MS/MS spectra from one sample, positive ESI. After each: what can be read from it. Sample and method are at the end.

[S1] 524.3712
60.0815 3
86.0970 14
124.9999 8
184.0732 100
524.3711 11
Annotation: [M+H]+ of LPC 18:0, C26H54NO7P (rule-based lipid annotation). Eluted at 4.8 min.
Peak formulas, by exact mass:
- 524.3711 = C26H55NO7P+ (precursor)
- 184.0732 = C5H15NO4P+
- 124.9999 = C2H6O4P+
- 86.0970 = C5H12N+

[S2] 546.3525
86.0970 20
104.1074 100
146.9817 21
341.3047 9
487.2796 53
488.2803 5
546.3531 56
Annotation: The ion is C26H54NNaO7P+. Confidence 1.00. Eluted at 4.9 min.
Peak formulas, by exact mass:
- 546.3531 = C26H54NNaO7P+ (precursor)
- 487.2796 = C23H45NaO7P+ (C3H9N lost)
- 146.9817 = C2H5NaO4P+
- 104.1074 = C5H14NO+
- 86.0970 = C5H12N+

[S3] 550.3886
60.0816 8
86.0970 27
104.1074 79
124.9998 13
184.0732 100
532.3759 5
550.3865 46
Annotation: LPC 20:1, C28H56NO7P, [M+H]+; lysophosphatidylcholine by its class-specific fragments. Eluted at 5.0 min.
Peak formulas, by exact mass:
- 550.3865 = C28H57NO7P+ (precursor)
- 184.0732 = C5H15NO4P+
- 124.9998 = C2H6O4P+
- 104.1074 = C5H14NO+
- 86.0970 = C5H12N+
- 60.0816 = C3H10N+

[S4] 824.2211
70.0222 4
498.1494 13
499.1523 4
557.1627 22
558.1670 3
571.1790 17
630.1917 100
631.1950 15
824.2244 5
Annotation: Not annotated. Eluted at 4.6 min.

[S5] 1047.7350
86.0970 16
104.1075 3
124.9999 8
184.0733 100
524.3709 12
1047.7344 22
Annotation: The ion is C52H109N2O14P2+. Confidence 0.95. Eluted at 4.8 min.
Peak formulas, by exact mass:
- 1047.7344 = C52H109N2O14P2+ (precursor)
- 184.0733 = C5H15NO4P+
- 124.9999 = C2H6O4P+
- 86.0970 = C5H12N+

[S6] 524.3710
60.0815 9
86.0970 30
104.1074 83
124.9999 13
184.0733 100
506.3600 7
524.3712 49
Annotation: [M+H]+ of LPC 18:0, C26H54NO7P (rule-based lipid annotation). Eluted at 5.0 min.
Peak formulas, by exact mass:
- 524.3712 = C26H55NO7P+ (precursor)
- 184.0733 = C5H15NO4P+
- 124.9999 = C2H6O4P+
- 104.1074 = C5H14NO+
- 86.0970 = C5H12N+
- 60.0815 = C3H10N+

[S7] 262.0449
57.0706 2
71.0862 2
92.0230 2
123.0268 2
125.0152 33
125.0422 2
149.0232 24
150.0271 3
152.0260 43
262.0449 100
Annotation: No annotation. Eluted at 4.6 min.

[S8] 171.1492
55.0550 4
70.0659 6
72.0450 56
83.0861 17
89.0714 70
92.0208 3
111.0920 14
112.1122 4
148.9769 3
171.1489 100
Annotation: Ion C9H19N2O+, likely [M+H]+ of C9H18N2O; structure open. Confidence 0.92. Eluted at 4.7 min.
Peak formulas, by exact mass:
- 171.1489 = C9H19N2O+ (precursor)
- 112.1122 = C7H14N+ (C2H5NO lost)
- 111.0920 = C6H11N2+ (C3H8O lost)
- 89.0714 = C3H9N2O+ (C6H10 lost)
- 83.0861 = C6H11+ (C3H8N2O lost)
- 72.0450 = C3H6NO+ (C6H13N lost)
- 70.0659 = C4H8N+ (C5H11NO lost)
- 55.0550 = C4H7+ (C5H12N2O lost)
Possible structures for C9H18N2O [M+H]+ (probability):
- 3-Cyclohexyl-1,1-dimethylurea, CN(C)C(=O)NC1CCCCC1 (28%)
- something else (72%)

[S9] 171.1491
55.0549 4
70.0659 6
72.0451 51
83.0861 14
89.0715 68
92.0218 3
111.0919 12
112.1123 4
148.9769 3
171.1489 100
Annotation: Ion C9H19N2O+, likely [M+H]+ of C9H18N2O; structure open. Confidence 0.92. Eluted at 4.5 min.
Peak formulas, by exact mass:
- 171.1489 = C9H19N2O+ (precursor)
- 112.1123 = C7H14N+ (C2H5NO lost)
- 111.0919 = C6H11N2+ (C3H8O lost)
- 89.0715 = C3H9N2O+ (C6H10 lost)
- 83.0861 = C6H11+ (C3H8N2O lost)
- 72.0451 = C3H6NO+ (C6H13N lost)
- 70.0659 = C4H8N+ (C5H11NO lost)
- 55.0549 = C4H7+ (C5H12N2O lost)
Possible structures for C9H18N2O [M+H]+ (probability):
- 3-Cyclohexyl-1,1-dimethylurea, CN(C)C(=O)NC1CCCCC1 (28%)
- something else (72%)

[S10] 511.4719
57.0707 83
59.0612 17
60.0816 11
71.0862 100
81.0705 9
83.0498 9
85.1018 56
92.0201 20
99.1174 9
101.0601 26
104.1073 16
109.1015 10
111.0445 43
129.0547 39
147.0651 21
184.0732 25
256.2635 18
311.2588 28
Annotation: The ion is C32H63O4+. Confidence 0.99. Eluted at 5.1 min.
Peak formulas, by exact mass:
- 311.2588 = C19H35O3+
- 147.0651 = C6H11O4+
- 129.0547 = C6H9O3+
- 111.0445 = C6H7O2+
- 109.1015 = C8H13+
- 101.0601 = C5H9O2+
- 99.1174 = C7H15+
- 85.1018 = C6H13+
- 83.0498 = C5H7O+
- 81.0705 = C6H9+
- 71.0862 = C5H11+
- 57.0707 = C4H9+

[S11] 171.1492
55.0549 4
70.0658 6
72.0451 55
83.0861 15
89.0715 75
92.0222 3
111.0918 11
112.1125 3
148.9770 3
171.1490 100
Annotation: Ion C9H19N2O+, likely [M+H]+ of C9H18N2O; structure open. Confidence 0.92. Eluted at 5.2 min.
Peak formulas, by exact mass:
- 171.1490 = C9H19N2O+ (precursor)
- 112.1125 = C7H14N+ (C2H5NO lost)
- 111.0918 = C6H11N2+ (C3H8O lost)
- 89.0715 = C3H9N2O+ (C6H10 lost)
- 83.0861 = C6H11+ (C3H8N2O lost)
- 72.0451 = C3H6NO+ (C6H13N lost)
- 70.0658 = C4H8N+ (C5H11NO lost)
- 55.0549 = C4H7+ (C5H12N2O lost)
Possible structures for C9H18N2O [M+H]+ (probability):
- 3-Cyclohexyl-1,1-dimethylurea, CN(C)C(=O)NC1CCCCC1 (28%)
- something else (72%)

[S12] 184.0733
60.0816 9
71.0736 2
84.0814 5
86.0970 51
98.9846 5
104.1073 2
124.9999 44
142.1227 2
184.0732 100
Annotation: The ion is C5H15NO4P+. Possibly formed in the source. Confidence 1.00. Eluted at 4.7 min.
Peak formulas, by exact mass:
- 184.0732 = C5H15NO4P+ (precursor)
- 124.9999 = C2H6O4P+ (C3H9N lost)
- 98.9846 = H4O4P+ (C5H11N lost)
- 86.0970 = C5H12N+ (H3PO4 lost)
- 84.0814 = C5H10N+ (H5O4P lost)
- 60.0816 = C3H10N+ (C2H5O4P lost)

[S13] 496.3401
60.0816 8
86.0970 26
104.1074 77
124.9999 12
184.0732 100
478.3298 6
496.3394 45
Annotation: [M+H]+ of LPC 16:0, C24H50NO7P (rule-based lipid annotation). Eluted at 4.6 min.
Peak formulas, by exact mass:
- 496.3394 = C24H51NO7P+ (precursor)
- 478.3298 = C24H49NO6P+ (H2O lost)
- 184.0732 = C5H15NO4P+
- 124.9999 = C2H6O4P+
- 104.1074 = C5H14NO+
- 86.0970 = C5H12N+
- 60.0816 = C3H10N+

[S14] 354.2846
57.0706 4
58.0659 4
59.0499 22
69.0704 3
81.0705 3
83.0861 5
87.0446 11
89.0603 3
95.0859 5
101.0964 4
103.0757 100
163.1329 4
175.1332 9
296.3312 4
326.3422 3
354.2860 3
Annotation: Ion C17H40NO6+, likely [M+NH4]+ of C17H36O6; structure open. Likely class: Organooxygen compounds. Confidence 0.93. Eluted at 4.8 min.
Peak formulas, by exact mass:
- 354.2860 = C17H40NO6+ (precursor)
- 175.1332 = C9H19O3+ (C8H21NO3 lost)
- 103.0757 = C5H11O2+
- 101.0964 = C6H13O+
- 95.0859 = C7H11+
- 87.0446 = C4H7O2+
- 83.0861 = C6H11+
- 59.0499 = C3H7O+
- 57.0706 = C4H9+
Possible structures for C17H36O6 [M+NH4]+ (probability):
- CCCCOCCOCCOCOCCOCCOCCCC (42%)
- something else (58%)

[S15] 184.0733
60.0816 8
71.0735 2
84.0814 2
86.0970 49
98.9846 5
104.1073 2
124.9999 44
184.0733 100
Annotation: The ion is C5H15NO4P+. Possibly formed in the source. Confidence 1.00. Eluted at 5.0 min.
Peak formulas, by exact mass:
- 184.0733 = C5H15NO4P+ (precursor)
- 124.9999 = C2H6O4P+ (C3H9N lost)
- 104.1073 = C5H14NO+ (HPO3 lost)
- 98.9846 = H4O4P+ (C5H11N lost)
- 86.0970 = C5H12N+ (H3PO4 lost)
- 84.0814 = C5H10N+ (H5O4P lost)
- 60.0816 = C3H10N+ (C2H5O4P lost)

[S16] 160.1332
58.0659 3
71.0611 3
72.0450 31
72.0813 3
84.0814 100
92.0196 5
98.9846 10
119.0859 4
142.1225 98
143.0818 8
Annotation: The ion is C8H18NO2+. Confidence 1.00. Eluted at 5.1 min.
Peak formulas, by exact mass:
- 142.1225 = C8H16NO+ (H2O lost)
- 84.0814 = C5H10N+ (C3H8O2 lost)
- 72.0450 = C3H6NO+ (C5H12O lost)

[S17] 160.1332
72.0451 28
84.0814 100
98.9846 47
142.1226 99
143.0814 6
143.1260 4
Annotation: The ion is C8H18NO2+. Confidence 1.00. Eluted at 4.7 min.
Peak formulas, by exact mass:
- 142.1226 = C8H16NO+ (H2O lost)
- 84.0814 = C5H10N+ (C3H8O2 lost)
- 72.0451 = C3H6NO+ (C5H12O lost)

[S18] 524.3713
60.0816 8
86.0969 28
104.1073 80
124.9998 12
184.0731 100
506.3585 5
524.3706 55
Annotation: Lipid: LPC 18:0 (C26H54NO7P, [M+H]+). Eluted at 5.2 min.
Peak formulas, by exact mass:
- 524.3706 = C26H55NO7P+ (precursor)
- 184.0731 = C5H15NO4P+
- 124.9998 = C2H6O4P+
- 104.1073 = C5H14NO+
- 86.0969 = C5H12N+
- 60.0816 = C3H10N+

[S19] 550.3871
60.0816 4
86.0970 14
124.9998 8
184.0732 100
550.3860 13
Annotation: Lipid: LPC 20:1 (C28H56NO7P, [M+H]+). Double-bond position and branching are not determined. Eluted at 4.9 min.
Peak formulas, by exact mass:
- 550.3860 = C28H57NO7P+ (precursor)
- 184.0732 = C5H15NO4P+
- 124.9998 = C2H6O4P+
- 86.0970 = C5H12N+

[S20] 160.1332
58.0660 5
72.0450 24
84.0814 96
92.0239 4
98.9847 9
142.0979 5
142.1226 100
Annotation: The ion is C8H18NO2+. Confidence 1.00. Eluted at 4.5 min.
Peak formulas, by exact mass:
- 142.1226 = C8H16NO+ (H2O lost)
- 84.0814 = C5H10N+ (C3H8O2 lost)
- 72.0450 = C3H6NO+ (C5H12O lost)
- 58.0660 = C3H8N+ (C5H10O2 lost)

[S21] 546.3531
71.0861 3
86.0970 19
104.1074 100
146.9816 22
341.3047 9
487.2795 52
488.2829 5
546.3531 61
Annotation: The ion is C26H54NNaO7P+. Likely class: Glycerophospholipids. Confidence 1.00. Eluted at 5.1 min.
Peak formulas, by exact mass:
- 546.3531 = C26H54NNaO7P+ (precursor)
- 487.2795 = C23H45NaO7P+ (C3H9N lost)
- 146.9816 = C2H5NaO4P+
- 104.1074 = C5H14NO+
- 86.0970 = C5H12N+

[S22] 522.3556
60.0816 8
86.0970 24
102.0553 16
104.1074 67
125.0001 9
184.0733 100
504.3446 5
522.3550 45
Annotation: lysophosphatidylcholine; LPC 18:1; C26H52NO7P; [M+H]+. Eluted at 4.6 min.
Peak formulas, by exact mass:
- 522.3550 = C26H53NO7P+ (precursor)
- 184.0733 = C5H15NO4P+
- 125.0001 = C2H6O4P+
- 104.1074 = C5H14NO+
- 102.0553 = C4H8NO2+
- 86.0970 = C5H12N+
- 60.0816 = C3H10N+

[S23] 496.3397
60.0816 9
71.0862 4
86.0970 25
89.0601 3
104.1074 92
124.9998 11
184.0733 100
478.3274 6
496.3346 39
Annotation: Level 3: LPC 16:0 | C24H50NO7P | [M+H]+. Branching and the place of the chain on the backbone are not determined. Eluted at 4.9 min.
Peak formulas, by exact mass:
- 184.0733 = C5H15NO4P+
- 124.9998 = C2H6O4P+
- 104.1074 = C5H14NO+
- 86.0970 = C5H12N+
- 71.0862 = C5H11+
- 60.0816 = C3H10N+

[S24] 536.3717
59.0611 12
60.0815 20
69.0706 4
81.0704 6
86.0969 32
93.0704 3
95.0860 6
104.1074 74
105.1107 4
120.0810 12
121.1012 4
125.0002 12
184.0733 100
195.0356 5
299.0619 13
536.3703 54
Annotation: Fragments are those of a lysophosphatidylcholine. Mass fits LPC 19:1, C27H54NO7P, as [M+H]+. Eluted at 4.7 min.
Peak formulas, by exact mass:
- 536.3703 = C27H55NO7P+ (precursor)
- 184.0733 = C5H15NO4P+
- 125.0002 = C2H6O4P+
- 120.0810 = C8H10N+
- 104.1074 = C5H14NO+
- 95.0860 = C7H11+
- 86.0969 = C5H12N+
- 81.0704 = C6H9+
- 60.0815 = C3H10N+

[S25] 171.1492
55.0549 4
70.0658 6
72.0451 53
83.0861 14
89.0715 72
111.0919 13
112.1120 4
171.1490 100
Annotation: Ion C9H19N2O+, likely [M+H]+ of C9H18N2O; structure open. Confidence 0.92. Eluted at 5.1 min.
Peak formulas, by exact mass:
- 171.1490 = C9H19N2O+ (precursor)
- 112.1120 = C7H14N+ (C2H5NO lost)
- 111.0919 = C6H11N2+ (C3H8O lost)
- 89.0715 = C3H9N2O+ (C6H10 lost)
- 83.0861 = C6H11+ (C3H8N2O lost)
- 72.0451 = C3H6NO+ (C6H13N lost)
- 70.0658 = C4H8N+ (C5H11NO lost)
- 55.0549 = C4H7+ (C5H12N2O lost)
Possible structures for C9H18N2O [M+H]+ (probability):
- 3-Cyclohexyl-1,1-dimethylurea, CN(C)C(=O)NC1CCCCC1 (28%)
- something else (72%)

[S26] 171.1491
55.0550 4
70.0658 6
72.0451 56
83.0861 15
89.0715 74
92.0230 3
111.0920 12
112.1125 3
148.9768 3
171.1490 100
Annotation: Ion C9H19N2O+, likely [M+H]+ of C9H18N2O; structure open. Confidence 0.92. Eluted at 4.8 min.
Peak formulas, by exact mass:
- 171.1490 = C9H19N2O+ (precursor)
- 112.1125 = C7H14N+ (C2H5NO lost)
- 111.0920 = C6H11N2+ (C3H8O lost)
- 89.0715 = C3H9N2O+ (C6H10 lost)
- 83.0861 = C6H11+ (C3H8N2O lost)
- 72.0451 = C3H6NO+ (C6H13N lost)
- 70.0658 = C4H8N+ (C5H11NO lost)
- 55.0550 = C4H7+ (C5H12N2O lost)
Possible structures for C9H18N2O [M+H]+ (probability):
- 3-Cyclohexyl-1,1-dimethylurea, CN(C)C(=O)NC1CCCCC1 (28%)
- something else (72%)

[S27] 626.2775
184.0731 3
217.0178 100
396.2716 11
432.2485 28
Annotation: Unassigned. Eluted at 4.8 min.

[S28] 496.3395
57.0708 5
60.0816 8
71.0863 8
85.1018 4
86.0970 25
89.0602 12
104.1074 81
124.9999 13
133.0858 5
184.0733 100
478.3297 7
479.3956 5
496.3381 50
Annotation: Lipid: LPC 16:0 (C24H50NO7P, [M+H]+). Eluted at 5.1 min.
Peak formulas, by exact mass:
- 496.3381 = C24H51NO7P+ (precursor)
- 478.3297 = C24H49NO6P+ (H2O lost)
- 184.0733 = C5H15NO4P+
- 124.9999 = C2H6O4P+
- 104.1074 = C5H14NO+
- 86.0970 = C5H12N+
- 85.1018 = C6H13+
- 71.0863 = C5H11+
- 60.0816 = C3H10N+
- 57.0708 = C4H9+

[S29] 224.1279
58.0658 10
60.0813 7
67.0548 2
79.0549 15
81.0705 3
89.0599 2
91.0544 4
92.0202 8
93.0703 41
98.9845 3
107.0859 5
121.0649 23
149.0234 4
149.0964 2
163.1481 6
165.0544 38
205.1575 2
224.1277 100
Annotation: The ion is C12H18NO3+. Confidence 1.00. Eluted at 4.6 min.
Peak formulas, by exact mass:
- 224.1277 = C12H18NO3+ (precursor)
- 165.0544 = C9H9O3+ (C3H9N lost)
- 149.0964 = C10H13O+ (C2H5NO2 lost)
- 121.0649 = C8H9O+ (C4H9NO2 lost)
- 107.0859 = C8H11+ (C4H7NO3 lost)
- 93.0703 = C7H9+ (C5H9NO3 lost)
- 91.0544 = C7H7+ (C5H11NO3 lost)
- 81.0705 = C6H9+ (C6H9NO3 lost)
- 79.0549 = C6H7+ (C6H11NO3 lost)
- 67.0548 = C5H7+ (C7H11NO3 lost)
- 60.0813 = C3H10N+ (C9H8O3 lost)
- 58.0658 = C3H8N+ (C9H10O3 lost)
Possible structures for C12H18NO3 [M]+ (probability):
- tyrosine betaine, C[N+](C)(C)C(Cc1ccc(O)cc1)C(=O)O (10%)
- C[N+](C)(C)CC(OC(=O)O)c1ccccc1 (in silico) (5%)
- something else (85%)

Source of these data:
Source: Homo sapiens
MS platform: Q-Exactive MS
Study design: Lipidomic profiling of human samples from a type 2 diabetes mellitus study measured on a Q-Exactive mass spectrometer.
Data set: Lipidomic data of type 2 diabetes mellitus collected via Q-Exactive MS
